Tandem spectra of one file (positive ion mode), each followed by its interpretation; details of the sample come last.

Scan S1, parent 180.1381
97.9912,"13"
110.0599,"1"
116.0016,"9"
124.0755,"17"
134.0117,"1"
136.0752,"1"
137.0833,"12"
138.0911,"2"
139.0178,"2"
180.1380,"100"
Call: Composition C11H18NO+; not identified further. (p = 1.00). RT = 8.6 min.
Peak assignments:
124.0755 C7H10NO+
137.0833 C8H11NO+•
138.0911 C8H12NO+
180.1380 precursor

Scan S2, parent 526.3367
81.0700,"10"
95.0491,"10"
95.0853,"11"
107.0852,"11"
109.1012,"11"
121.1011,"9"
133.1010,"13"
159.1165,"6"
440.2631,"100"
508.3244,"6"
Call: Composition C28H48NO8+; not identified further. (p = 0.99). RT = 8.7 min.
Peak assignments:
81.0700 C6H9+
95.0491 C6H7O+
95.0853 C7H11+
107.0852 C8H11+
109.1012 C8H13+
159.1165 C12H15+
440.2631 C23H38NO7+
508.3244 C28H46NO7+

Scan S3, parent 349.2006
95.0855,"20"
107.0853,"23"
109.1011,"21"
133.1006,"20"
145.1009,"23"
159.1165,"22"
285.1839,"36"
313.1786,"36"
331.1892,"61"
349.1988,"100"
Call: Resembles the [M+H]+ spectrum of 3,8,12,16-tetramethyl-7,18-dioxatricyclo[13.3.0.06,8]octadeca-2,11,15-trien-17-one (CC1=CCCC2(C)OC2CCC(C)=CC2OC(=O)C(C)=C2CC1, m/z 317.2111); the precursor differs by +O2. Formula C20H28O5, [M+H]+. The scaffold is a hypothesis. RT = 8.8 min.
Peak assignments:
95.0855 C7H11+
107.0853 C8H11+
109.1011 C8H13+
159.1165 C12H15+
285.1839 C19H25O2+
313.1786 C20H25O3+
331.1892 C20H27O4+
349.1988 precursor

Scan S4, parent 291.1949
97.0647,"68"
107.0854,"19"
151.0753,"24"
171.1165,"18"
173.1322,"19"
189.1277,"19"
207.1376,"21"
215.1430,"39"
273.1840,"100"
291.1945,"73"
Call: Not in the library, but it fragments like Testololactone (CC12CCC3C(CC=C4CC(=O)CCC43C)C1CCC(=O)O2) offset by -12.0000 = -C. That gives C18H26O3 ([M+H]+). Treat the relationship as a lead only. RT = 8.8 min.
Peak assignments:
97.0647 C6H9O+
107.0854 C8H11+
171.1165 C13H15+
173.1322 C13H17+
189.1277 C13H17O+
207.1376 C13H19O2+
215.1430 C15H19O+
273.1840 C18H25O2+
291.1945 precursor

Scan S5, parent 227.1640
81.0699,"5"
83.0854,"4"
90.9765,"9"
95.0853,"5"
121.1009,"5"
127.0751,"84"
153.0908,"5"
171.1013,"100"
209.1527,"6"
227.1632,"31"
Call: Composition C13H23O3+; not identified further. (p = 0.99). RT = 8.8 min.
Peak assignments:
81.0699 C6H9+
95.0853 C7H11+
127.0751 C7H11O2+
153.0908 C9H13O2+
171.1013 C9H15O3+
209.1527 C13H21O2+
227.1632 precursor
